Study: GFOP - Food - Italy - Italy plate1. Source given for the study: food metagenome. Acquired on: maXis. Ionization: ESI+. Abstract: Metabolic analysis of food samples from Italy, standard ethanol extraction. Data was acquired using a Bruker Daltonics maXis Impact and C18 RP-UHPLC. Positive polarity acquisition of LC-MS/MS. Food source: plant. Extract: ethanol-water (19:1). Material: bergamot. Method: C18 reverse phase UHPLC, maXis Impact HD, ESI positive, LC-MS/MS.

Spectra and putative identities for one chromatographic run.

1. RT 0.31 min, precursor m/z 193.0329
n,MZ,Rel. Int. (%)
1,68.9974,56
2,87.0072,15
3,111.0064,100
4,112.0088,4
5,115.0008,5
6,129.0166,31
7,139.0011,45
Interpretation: Level 2: Citric acid | C6H8O7 | [M+H]+ | O=C(O)C(O)(CC(=O)O)CC(=O)O.
Annotated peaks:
- 68.9974: C3HO2+
- 87.0072: C3H3O3+
- 111.0064: C5H3O3+
- 115.0008: C4H3O4+
- 129.0166: C5H5O4+

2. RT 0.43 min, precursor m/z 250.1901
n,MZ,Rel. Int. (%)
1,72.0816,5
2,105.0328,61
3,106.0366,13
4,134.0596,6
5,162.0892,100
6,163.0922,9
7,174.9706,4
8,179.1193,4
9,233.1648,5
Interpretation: Likely formula C14H23N3O ([M+H]+, ion C14H24N3O+). Likely class: Benzene and substituted derivatives. Confidence 0.98.
Annotated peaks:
- 72.0816: C4H10N+
- 105.0328: C7H5O+
- 134.0596: C8H8NO+
- 162.0892: C10H12NO+
- 233.1648: C14H21N2O+
Ranked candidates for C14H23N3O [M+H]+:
- 0.30 N-[4-(3-aminopropylamino)butyl]benzamide, NCCCNCCCCNC(=O)c1ccccc1
- 0.12 N-[3-(4-aminobutylamino)propyl]benzamide, NCCCCNCCCNC(=O)c1ccccc1 (in silico)
- 0.58 something else

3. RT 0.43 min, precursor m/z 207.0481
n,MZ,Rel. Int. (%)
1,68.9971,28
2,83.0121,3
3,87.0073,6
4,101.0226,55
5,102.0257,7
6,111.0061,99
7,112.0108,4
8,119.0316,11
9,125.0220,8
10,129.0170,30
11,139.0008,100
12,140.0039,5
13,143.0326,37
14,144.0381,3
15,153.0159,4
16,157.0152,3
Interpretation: Level 3: related to the [M+H]+ ion of Citric acid, O=C(O)CC(O)(CC(=O)O)C(=O)O, with +CH2 (+14.0157 Da). Formula C7H10O7, [M+H]+. The scaffold is a hypothesis.
Annotated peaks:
- 68.9971: C3HO2+
- 83.0121: C4H3O2+
- 87.0073: C3H3O3+
- 101.0226: C4H5O3+
- 111.0061: C5H3O3+
- 125.0220: C6H5O3+
- 129.0170: C5H5O4+
- 143.0326: C6H7O4+
- 153.0159: C7H5O4+

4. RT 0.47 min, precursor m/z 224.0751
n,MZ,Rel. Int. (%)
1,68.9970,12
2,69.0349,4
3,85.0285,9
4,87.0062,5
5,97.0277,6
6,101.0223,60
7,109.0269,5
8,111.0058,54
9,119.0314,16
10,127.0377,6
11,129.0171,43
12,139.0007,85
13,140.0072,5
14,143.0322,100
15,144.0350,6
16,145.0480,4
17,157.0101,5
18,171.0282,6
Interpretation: Likely formula C7H10O7 ([M+NH4]+, ion C7H14NO7+). Confidence 0.99.
Annotated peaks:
- 68.9970: C3HO2+
- 85.0285: C4H5O2+
- 87.0062: C3H3O3+
- 97.0277: C5H5O2+
- 101.0223: C4H5O3+
- 109.0269: C6H5O2+
- 111.0058: C5H3O3+
- 119.0314: C4H7O4+
- 127.0377: C6H7O3+
- 129.0171: C5H5O4+
- 143.0322: C6H7O4+
- 145.0480: C6H9O4+
- 157.0101: C6H5O5+
- 171.0282: C7H7O5+
Ranked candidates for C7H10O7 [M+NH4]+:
- 0.27 3-Hydroxy-3-(methoxycarbonyl)pentanedioic acid, COC(=O)C(O)(CC(=O)O)CC(=O)O
- 0.07 2-hydroxy-2-(2-methoxy-2-oxoethyl)butanedioic acid, COC(=O)CC(O)(CC(=O)O)C(=O)O
- 0.66 something else

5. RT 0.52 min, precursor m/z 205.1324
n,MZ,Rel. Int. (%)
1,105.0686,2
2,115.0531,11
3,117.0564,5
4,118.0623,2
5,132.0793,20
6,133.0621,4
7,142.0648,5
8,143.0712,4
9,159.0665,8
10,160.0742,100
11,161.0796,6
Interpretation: Level 3: C12H16N2O | [M+H]+ | Bufotenine or isomer | CN(C)CCc1c[nH]c2ccc(O)cc12 Ambiguous: Psilocin (CN(C)CCc1c[nH]c2cccc(O)c12) fits too.
Annotated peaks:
- 115.0531: C9H7+
- 132.0793: C9H10N+
- 142.0648: C10H8N+
- 160.0742: C10H10NO+

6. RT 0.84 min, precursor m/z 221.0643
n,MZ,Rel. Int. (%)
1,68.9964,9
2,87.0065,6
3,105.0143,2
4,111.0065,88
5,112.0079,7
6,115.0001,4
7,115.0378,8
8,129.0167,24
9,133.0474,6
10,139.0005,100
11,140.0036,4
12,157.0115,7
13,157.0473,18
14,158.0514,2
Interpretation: Likely formula C8H12O7 ([M+H]+, ion C8H13O7+). Likely class: Carboxylic acids and derivatives. Confidence 1.00.
Annotated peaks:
- 68.9964: C3HO2+
- 87.0065: C3H3O3+
- 111.0065: C5H3O3+
- 115.0378: C5H7O3+
- 129.0167: C5H5O4+
- 133.0474: C5H9O4+
- 157.0115: C6H5O5+
- 157.0473: C7H9O4+
Ranked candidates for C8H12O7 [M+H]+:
- 0.40 2-(2-ethoxy-2-oxoethyl)-2-hydroxybutanedioic acid, CCOC(=O)CC(O)(CC(=O)O)C(=O)O
- 0.04 Citronensauredimethylester, COC(=O)CC(O)(CC(=O)OC)C(=O)O
- 0.03 3-ethoxycarbonyl-3-hydroxypentanedioic acid, CCOC(=O)C(O)(CC(=O)O)CC(=O)O
- 0.53 something else

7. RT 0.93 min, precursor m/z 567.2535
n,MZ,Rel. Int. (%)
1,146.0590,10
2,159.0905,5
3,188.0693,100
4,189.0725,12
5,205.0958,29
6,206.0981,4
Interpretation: Unknown.

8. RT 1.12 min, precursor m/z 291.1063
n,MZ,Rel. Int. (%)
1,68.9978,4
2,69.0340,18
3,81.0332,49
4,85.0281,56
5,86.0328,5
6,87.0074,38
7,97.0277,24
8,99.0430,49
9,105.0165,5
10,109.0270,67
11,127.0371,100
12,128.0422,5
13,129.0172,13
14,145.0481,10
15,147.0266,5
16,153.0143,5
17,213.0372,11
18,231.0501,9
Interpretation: Composition C12H19O8+; not identified further. Likely class: Organooxygen compounds. Confidence 1.00.
Annotated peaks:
- 68.9978: C3HO2+
- 69.0340: C4H5O+
- 81.0332: C5H5O+
- 85.0281: C4H5O2+
- 87.0074: C3H3O3+
- 97.0277: C5H5O2+
- 99.0430: C5H7O2+
- 105.0165: C3H5O4+
- 109.0270: C6H5O2+
- 127.0371: C6H7O3+
- 129.0172: C5H5O4+
- 145.0481: C6H9O4+
- 147.0266: C5H7O5+
- 213.0372: C9H9O6+
- 231.0501: C9H11O7+
Ranked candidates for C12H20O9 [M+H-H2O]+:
- 0.18 CC(C)OC1OC(COC(=O)CC(=O)O)C(O)C(O)C1O (in silico)
- 0.82 something else

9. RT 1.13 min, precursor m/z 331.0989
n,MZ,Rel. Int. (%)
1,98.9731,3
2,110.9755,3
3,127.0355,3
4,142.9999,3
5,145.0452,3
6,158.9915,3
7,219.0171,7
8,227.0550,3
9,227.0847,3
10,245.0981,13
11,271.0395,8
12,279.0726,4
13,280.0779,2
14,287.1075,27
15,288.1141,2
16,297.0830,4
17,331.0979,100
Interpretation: Likely formula C12H20O9 ([M+Na]+, ion C12H20NaO9+). Confidence 0.92.
Annotated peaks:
- 127.0355: C4H8NaO3+
- 145.0452: C4H10NaO4+
- 158.9915: C5H3O6+
- 227.0550: C10H11O6+
- 227.0847: C9H16NaO5+
- 245.0981: C9H18NaO6+
- 271.0395: C9H12NaO8+
- 287.1075: C11H20NaO7+
- 331.0979: C12H20NaO9+ (precursor)
Ranked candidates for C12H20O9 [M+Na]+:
- 0.13 CC(C)OC1OC(COC(=O)CC(=O)O)C(O)C(O)C1O (in silico)
- 0.06 CCCOC1OC(COC(=O)CC(=O)O)C(O)C(O)C1O (in silico)
- 0.81 something else

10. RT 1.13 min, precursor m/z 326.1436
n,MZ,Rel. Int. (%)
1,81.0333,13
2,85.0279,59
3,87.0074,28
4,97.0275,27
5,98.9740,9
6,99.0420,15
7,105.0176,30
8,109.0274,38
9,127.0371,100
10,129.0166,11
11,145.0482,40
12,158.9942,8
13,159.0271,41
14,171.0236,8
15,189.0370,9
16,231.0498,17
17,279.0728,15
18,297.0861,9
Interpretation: Likely formula C12H20O9 ([M+NH4]+, ion C12H24NO9+). Confidence 0.98.
Annotated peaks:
- 81.0333: C5H5O+
- 85.0279: C4H5O2+
- 87.0074: C3H3O3+
- 97.0275: C5H5O2+
- 99.0420: C5H7O2+
- 105.0176: C3H5O4+
- 109.0274: C6H5O2+
- 127.0371: C6H7O3+
- 129.0166: C5H5O4+
- 145.0482: C6H9O4+
- 159.0271: C6H7O5+
- 231.0498: C9H11O7+
Ranked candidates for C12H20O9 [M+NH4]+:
- 0.13 CC(C)OC1OC(COC(=O)CC(=O)O)C(O)C(O)C1O (in silico)
- 0.05 CCCOC1OC(COC(=O)CC(=O)O)C(O)C(O)C1O (in silico)
- 0.82 something else

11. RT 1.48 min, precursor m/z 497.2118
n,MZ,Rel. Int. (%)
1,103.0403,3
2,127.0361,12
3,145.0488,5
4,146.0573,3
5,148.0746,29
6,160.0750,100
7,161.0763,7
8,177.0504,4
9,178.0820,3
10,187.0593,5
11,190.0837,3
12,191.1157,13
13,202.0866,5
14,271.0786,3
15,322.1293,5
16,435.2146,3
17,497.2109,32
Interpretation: Likely formula C23H32N2O10 ([M+H]+, ion C23H33N2O10+). Likely class: Saccharolipids. Confidence 0.98.
Annotated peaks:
- 127.0361: C6H7O3+
- 145.0488: C6H9O4+
- 148.0746: C9H10NO+
- 160.0750: C10H10NO+
- 187.0593: C8H11O5+
- 191.1157: C11H15N2O+
- 202.0866: C12H12NO2+
- 497.2109: C23H33N2O10+ (precursor)
Ranked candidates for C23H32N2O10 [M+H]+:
- 0.18 CNCCc1c[nH]c2ccc(OC3OC(COC(=O)CC(C)(O)CC(=O)O)C(O)C(O)C3O)cc12 (in silico)
- 0.82 something else

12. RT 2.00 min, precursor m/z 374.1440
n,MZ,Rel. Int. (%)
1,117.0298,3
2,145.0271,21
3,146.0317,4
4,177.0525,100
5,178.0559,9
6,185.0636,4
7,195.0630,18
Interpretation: Likely formula C16H20O9 ([M+NH4]+, ion C16H24NO9+). Confidence 1.00.
Annotated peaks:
- 145.0271: C9H5O2+
- 177.0525: C10H9O3+
- 185.0636: C5H13O7+
- 195.0630: C10H11O4+
Ranked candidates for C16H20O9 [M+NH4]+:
- 0.30 Feruloyl Hexoside, COc1cc(C=CC(=O)OC2OC(CO)C(O)C(O)C2O)ccc1O
- 0.19 COc1cc(C=CC(=O)O)ccc1OC1OC(CO)C(O)C(O)C1O
- 0.51 something else

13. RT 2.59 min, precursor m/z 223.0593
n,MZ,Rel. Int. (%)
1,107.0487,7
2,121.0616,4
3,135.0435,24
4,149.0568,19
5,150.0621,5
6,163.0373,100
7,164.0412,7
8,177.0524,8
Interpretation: Likely formula C11H10O5 ([M+H]+, ion C11H11O5+). Confidence 0.88.
Annotated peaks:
- 107.0487: C7H7O+
- 135.0435: C8H7O2+
- 149.0568: C9H9O2+
- 163.0373: C9H7O3+
- 177.0524: C10H9O3+
Ranked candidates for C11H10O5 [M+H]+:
- 0.06 2-(5-methoxy-3-oxo-1H-2-benzofuran-1-yl)acetic acid, COc1ccc2c(c1)C(=O)OC2CC(=O)O
- 0.05 2-(7-hydroxy-2-oxo-3,4-dihydrochromen-4-yl)acetic acid, O=C(O)CC1CC(=O)Oc2cc(O)ccc21
- 0.89 something else

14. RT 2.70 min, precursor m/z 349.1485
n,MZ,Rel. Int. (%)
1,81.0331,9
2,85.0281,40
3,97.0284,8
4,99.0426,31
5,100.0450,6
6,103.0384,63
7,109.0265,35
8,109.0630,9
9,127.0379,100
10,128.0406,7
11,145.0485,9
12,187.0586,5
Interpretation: Composition C15H25O9+; not identified further. Confidence 1.00.
Annotated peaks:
- 81.0331: C5H5O+
- 85.0281: C4H5O2+
- 97.0284: C5H5O2+
- 99.0426: C5H7O2+
- 103.0384: C4H7O3+
- 109.0265: C6H5O2+
- 109.0630: C7H9O+
- 127.0379: C6H7O3+
- 145.0485: C6H9O4+
- 187.0586: C8H11O5+
Ranked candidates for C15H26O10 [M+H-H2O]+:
- 0.30 CC(C)OC1OC(COC(=O)CC(C)(O)CC(=O)O)C(O)C(O)C1O
- 0.07 CC(C)OC1OC(CO)C(OC(=O)CC(C)(O)CC(=O)O)C(O)C1O
- 0.63 something else

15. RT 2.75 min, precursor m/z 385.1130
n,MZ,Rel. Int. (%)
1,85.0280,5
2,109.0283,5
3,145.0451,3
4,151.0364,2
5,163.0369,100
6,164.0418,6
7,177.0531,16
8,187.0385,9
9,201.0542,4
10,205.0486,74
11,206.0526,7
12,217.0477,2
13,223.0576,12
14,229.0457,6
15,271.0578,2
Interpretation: Likely formula C17H20O10 ([M+H]+, ion C17H21O10+). Likely class: Organooxygen compounds. Confidence 0.99.
Annotated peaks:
- 85.0280: C4H5O2+
- 109.0283: C6H5O2+
- 163.0369: C9H7O3+
- 177.0531: C10H9O3+
- 187.0385: C11H7O3+
- 205.0486: C11H9O4+
- 223.0576: C11H11O5+

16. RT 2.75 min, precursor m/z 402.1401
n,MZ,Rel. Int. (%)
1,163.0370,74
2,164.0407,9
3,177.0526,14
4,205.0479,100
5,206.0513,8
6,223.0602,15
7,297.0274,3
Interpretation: Composition C17H24NO10+; not identified further. This ion alone may not settle the call. Confidence 0.90.
Annotated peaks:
- 163.0370: C9H7O3+
- 177.0526: C10H9O3+
- 205.0479: C11H9O4+

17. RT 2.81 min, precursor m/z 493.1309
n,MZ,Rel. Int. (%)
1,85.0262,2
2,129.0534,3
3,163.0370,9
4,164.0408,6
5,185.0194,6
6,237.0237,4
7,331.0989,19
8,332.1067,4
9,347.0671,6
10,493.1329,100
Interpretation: Likely formula C21H26O12 ([M+Na]+, ion C21H26NaO12+). Confidence 0.93.
Annotated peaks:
- 129.0534: C6H9O3+
- 163.0370: C9H7O3+
- 185.0194: C9H6NaO3+
- 237.0237: C7H9O9+
- 347.0671: C15H16NaO8+
- 493.1329: C21H26NaO12+ (precursor)
Ranked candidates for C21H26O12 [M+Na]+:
- 0.16 CC1OC(OCC2OC(Oc3ccc4ccc(=O)oc4c3)C(O)C(O)C2O)C(O)C(O)C1O
- 0.14 CC1OC(OC2C(Oc3ccc4ccc(=O)oc4c3)OC(CO)C(O)C2O)C(O)C(O)C1O
- 0.70 something else

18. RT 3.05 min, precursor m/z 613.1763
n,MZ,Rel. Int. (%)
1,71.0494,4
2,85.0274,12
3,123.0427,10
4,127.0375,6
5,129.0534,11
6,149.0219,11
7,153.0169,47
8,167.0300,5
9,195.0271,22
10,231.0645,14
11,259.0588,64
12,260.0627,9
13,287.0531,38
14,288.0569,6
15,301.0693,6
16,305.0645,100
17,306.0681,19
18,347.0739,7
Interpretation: Likely formula C27H32O16 ([M+H]+, ion C27H33O16+). Likely class: Flavonoids. Confidence 0.99.
Annotated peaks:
- 71.0494: C4H7O+
- 85.0274: C4H5O2+
- 123.0427: C7H7O2+
- 127.0375: C6H7O3+
- 129.0534: C6H9O3+
- 149.0219: C8H5O3+
- 153.0169: C7H5O4+
- 195.0271: C9H7O5+
- 231.0645: C13H11O4+
- 259.0588: C14H11O5+
- 287.0531: C15H11O6+
- 301.0693: C16H13O6+
- 305.0645: C15H13O7+
- 347.0739: C17H15O8+
Ranked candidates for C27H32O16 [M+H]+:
- 0.11 CC1OC(OCC2OC(Oc3cc(O)c4c(c3)OC(c3ccc(O)c(O)c3)C(O)C4=O)C(O)C(O)C2O)C(O)C(O)C1O
- 0.89 something else

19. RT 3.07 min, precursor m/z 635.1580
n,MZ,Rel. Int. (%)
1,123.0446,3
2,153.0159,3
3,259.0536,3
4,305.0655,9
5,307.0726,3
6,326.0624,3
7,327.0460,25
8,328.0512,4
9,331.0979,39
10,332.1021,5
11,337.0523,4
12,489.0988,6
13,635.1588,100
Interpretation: Likely formula C27H32O16 ([M+Na]+, ion C27H32NaO16+). Confidence 0.94.
Annotated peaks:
- 123.0446: C7H7O2+
- 635.1588: C27H32NaO16+ (precursor)

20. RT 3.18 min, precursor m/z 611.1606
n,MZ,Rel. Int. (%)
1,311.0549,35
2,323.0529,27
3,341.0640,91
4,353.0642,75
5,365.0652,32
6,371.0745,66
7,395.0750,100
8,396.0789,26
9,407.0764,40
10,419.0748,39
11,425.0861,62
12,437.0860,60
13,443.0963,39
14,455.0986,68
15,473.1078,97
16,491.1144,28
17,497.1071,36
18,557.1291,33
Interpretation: Composition C27H31O16+; not identified further. Confidence 1.00.
Annotated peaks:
- 323.0529: C18H11O6+
- 341.0640: C18H13O7+
- 353.0642: C19H13O7+
- 365.0652: C13H17O12+
- 371.0745: C19H15O8+
- 395.0750: C14H19O13+
- 407.0764: C15H19O13+
- 419.0748: C16H19O13+
- 425.0861: C15H21O14+
- 437.0860: C16H21O14+
- 455.0986: C16H23O15+
- 491.1144: C23H23O12+
- 557.1291: C27H25O13+
